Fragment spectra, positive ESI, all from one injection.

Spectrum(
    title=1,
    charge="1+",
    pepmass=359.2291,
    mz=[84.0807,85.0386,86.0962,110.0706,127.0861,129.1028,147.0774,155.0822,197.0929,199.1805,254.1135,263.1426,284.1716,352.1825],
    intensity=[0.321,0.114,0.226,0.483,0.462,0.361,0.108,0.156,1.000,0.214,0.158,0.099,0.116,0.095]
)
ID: Likely formula C16H30N4O5 ([M+H]+, ion C16H31N4O5+). Class: Polypeptides. Estimated probability 0.96. Eluted at 1.0 min.
Peak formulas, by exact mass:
84.0807 C5H10N+
86.0962 C5H12N+
110.0706 C5H8N3+
127.0861 C6H11N2O+
129.1028 C6H13N2O+
147.0774 C5H11N2O3+
155.0822 C7H11N2O2+
197.0929 C9H13N2O3+
199.1805 C11H23N2O+

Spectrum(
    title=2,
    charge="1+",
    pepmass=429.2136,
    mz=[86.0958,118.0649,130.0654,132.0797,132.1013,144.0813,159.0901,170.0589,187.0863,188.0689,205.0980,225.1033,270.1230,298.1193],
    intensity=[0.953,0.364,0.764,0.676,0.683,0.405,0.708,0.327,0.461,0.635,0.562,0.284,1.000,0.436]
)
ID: Likely formula C22H28N4O5 ([M+H]+, ion C22H29N4O5+). Estimated probability 0.91. Eluted at 2.9 min.
Peak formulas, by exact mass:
86.0958 C5H12N+
118.0649 C8H8N+
130.0654 C9H8N+
132.1013 C6H14NO2+
144.0813 C10H10N+
170.0589 C9H6N4+•
187.0863 C11H11N2O+
205.0980 C11H13N2O2+
225.1033 C14H13N2O+
270.1230 C15H16N3O2+
298.1193 C16H16N3O3+
Possible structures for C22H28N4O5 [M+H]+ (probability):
CC(C)CC(NC(=O)C(Cc1c[nH]c2ccccc12)NC(=O)C1CCC(=O)N1)C(=O)O (in silico) (0.08)
CCC(C)C(NC(=O)C(Cc1c[nH]c2ccccc12)NC(=O)C1CCC(=O)N1)C(=O)O (in silico) (0.06)
something else (0.86)

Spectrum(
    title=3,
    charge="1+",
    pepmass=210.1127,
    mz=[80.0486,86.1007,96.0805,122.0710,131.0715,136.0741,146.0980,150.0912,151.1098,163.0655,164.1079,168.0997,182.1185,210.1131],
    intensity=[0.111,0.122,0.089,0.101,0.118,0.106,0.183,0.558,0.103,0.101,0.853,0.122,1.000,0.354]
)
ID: The ion is C11H16NO3+. Estimated probability 0.99. Eluted at 3.0 min.
Peak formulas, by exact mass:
80.0486 C5H6N+
96.0805 C6H10N+
131.0715 C6H11O3+
150.0912 C9H12NO+
164.1079 C10H14NO+
182.1185 C10H16NO2+
210.1131 C11H16NO3+ (precursor)

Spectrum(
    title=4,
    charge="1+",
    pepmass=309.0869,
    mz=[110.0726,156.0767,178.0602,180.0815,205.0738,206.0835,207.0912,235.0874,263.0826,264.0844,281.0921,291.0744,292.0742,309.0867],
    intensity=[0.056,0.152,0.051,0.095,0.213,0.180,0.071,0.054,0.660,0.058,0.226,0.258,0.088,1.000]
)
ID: Likely formula C17H12N2O4 ([M+H]+, ion C17H13N2O4+). Estimated probability 0.95. Eluted at 3.0 min.
Peak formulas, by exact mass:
180.0815 C13H10N+
206.0835 C14H10N2+•
207.0912 C14H11N2+
235.0874 C15H11N2O+
263.0826 C16H11N2O2+
281.0921 C16H13N2O3+
309.0867 C17H13N2O4+ (precursor)
Possible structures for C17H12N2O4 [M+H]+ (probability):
Flazin, O=C(O)c1cc2c([nH]c3ccccc32)c(-c2ccc(CO)o2)n1 (0.52)
O=C1c2ncccc2-c2[nH]c(=O)c3cc(CO)c(CO)cc3c21 (0.03)
something else (0.45)

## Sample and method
Species: Eggerthella lenta
Mass spectrometer: maXis
Preparation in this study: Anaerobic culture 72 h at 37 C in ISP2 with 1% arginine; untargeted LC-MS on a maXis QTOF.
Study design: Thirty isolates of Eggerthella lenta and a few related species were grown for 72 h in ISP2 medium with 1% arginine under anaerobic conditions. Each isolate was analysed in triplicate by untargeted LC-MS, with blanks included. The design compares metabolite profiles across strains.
Sample: time: 72 h; medium: ISP2 with 1% arginine; strain: 11C; method: maXis; setting: anaerobic, 37 C
Data set: UCSF E lenta cultures of 30 isolates
Keywords: culture
